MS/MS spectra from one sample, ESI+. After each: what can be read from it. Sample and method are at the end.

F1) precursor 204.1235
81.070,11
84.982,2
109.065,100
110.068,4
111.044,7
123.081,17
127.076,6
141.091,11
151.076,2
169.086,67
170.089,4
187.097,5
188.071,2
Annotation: The ion is C9H18NO4+. Likely class: Lactones. Confidence 1.00. tR 111 s.
Peak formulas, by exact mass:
- 81.070 C6H9+ loss of C3H9NO4
- 109.065 C7H9O+ loss of C2H9NO3
- 111.044 C6H7O2+ loss of C3H11NO2
- 127.076 C7H11O2+ loss of C2H7NO2
- 141.091 C8H13O2+ loss of CH5NO2
- 169.086 C9H13O3+ loss of H2O + NH3
- 187.097 C9H15O4+ loss of NH3

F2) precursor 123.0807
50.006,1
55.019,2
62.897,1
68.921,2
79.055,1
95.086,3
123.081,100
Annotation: The ion is C8H11O+. Confidence 0.93. tR 112 s.
Structure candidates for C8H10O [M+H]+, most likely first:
- 3,3a,4,5-tetrahydro-1H-pentalen-2-one, O=C1CC2=CCCC2C1 8%
- 3-ethenylidenehex-4-enal, C=C=C(C=CC)CC=O 5%
- 2-prop-1-en-2-ylcyclopent-3-en-1-one, C=C(C)C1C=CCC1=O 5%
- 5-methylidene-4-[(E)-prop-1-enyl]-2H-furan, C=C1OCC=C1C=CC 5%
- something else 77%
Peak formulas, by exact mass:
- 55.019 C3H3O+ loss of C5H8
- 79.055 C6H7+ loss of C2H4O
- 95.086 C7H11+ loss of CO

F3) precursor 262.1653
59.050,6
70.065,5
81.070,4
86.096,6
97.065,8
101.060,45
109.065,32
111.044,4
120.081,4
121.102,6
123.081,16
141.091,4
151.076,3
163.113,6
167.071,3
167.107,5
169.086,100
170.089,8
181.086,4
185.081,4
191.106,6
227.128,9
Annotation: C12H24NO5+; most likely C12H20O5 as [M+NH4]+. No structure assigned. Confidence 0.96. tR 112 s.
Peak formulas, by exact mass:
- 59.050 C3H7O+
- 97.065 C6H9O+ loss of C6H15NO4
- 101.060 C5H9O2+ loss of C7H15NO3
- 109.065 C7H9O+ loss of C5H15NO4
- 121.102 C9H13+ loss of C3H11NO5
- 163.113 C11H15O+ loss of CH9NO4
- 167.107 C10H15O2+ loss of C2H9NO3
- 169.086 C9H13O3+ loss of C3H11NO2
- 181.086 C10H13O3+ loss of C2H11NO2
- 227.128 C12H19O4+ loss of H2O + NH3

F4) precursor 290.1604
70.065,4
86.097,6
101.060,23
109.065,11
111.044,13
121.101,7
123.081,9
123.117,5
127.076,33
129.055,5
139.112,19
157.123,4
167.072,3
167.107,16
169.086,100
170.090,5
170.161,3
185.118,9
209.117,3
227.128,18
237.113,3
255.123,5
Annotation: C13H24NO6+; most likely C13H20O6 as [M+NH4]+. No structure assigned. Confidence 0.92. tR 114 s.
Structure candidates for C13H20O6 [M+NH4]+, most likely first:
- 6,8-dioxotridecanedioic acid, O=C(O)CCCCC(=O)CC(=O)CCCCC(=O)O 5%
- CCC1CC(=O)OC(C)CC(=O)OC(C)CC(=O)O1 3%
- CC(C)(CC(=O)CC(=O)CC(C)(C)C(=O)O)C(=O)O (in silico) 3%
- something else 89%
Peak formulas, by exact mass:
- 101.060 C5H9O2+ loss of C8H15NO4
- 109.065 C7H9O+ loss of C6H15NO5
- 111.044 C6H7O2+ loss of C7H17NO4
- 121.101 C9H13+ loss of C4H11NO6
- 123.117 C9H15+ loss of C4H9NO6
- 127.076 C7H11O2+ loss of C6H13NO4
- 129.055 C6H9O3+ loss of C7H15NO3
- 139.112 C9H15O+ loss of C4H9NO5
- 157.123 C9H17O2+ loss of C4H7NO4
- 167.107 C10H15O2+ loss of C3H9NO4
- 169.086 C9H13O3+ loss of C4H11NO3
- 185.118 C10H17O3+ loss of C3H7NO3
- 227.128 C12H19O4+ loss of CH5NO2
- 255.123 C13H19O5+ loss of H2O + NH3

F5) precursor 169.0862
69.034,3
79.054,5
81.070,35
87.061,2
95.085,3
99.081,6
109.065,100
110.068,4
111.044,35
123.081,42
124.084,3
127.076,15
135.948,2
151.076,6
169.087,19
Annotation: The ion is C9H13O3+. Confidence 1.00. tR 114 s.
Peak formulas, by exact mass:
- 79.054 C6H7+ loss of C3H6O3
- 81.070 C6H9+ loss of C3H4O3
- 99.081 C6H11O+ loss of C3H2O2
- 109.065 C7H9O+ loss of C2H4O2
- 111.044 C6H7O2+ loss of C3H6O
- 127.076 C7H11O2+ loss of C2H2O
- 151.076 C9H11O2+ loss of H2O
- 169.087 precursor

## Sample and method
Organism: Homo sapiens
MS platform: Q Exactive
Preparation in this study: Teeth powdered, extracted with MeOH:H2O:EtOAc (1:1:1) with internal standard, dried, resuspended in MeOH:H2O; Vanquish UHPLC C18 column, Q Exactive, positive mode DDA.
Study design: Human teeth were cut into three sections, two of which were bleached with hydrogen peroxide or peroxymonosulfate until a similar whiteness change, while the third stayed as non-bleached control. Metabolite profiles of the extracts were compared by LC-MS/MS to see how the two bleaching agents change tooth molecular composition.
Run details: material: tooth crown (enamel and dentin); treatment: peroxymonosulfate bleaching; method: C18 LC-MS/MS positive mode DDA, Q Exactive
Dataset: phase 3 300 human teeth samples
Tags: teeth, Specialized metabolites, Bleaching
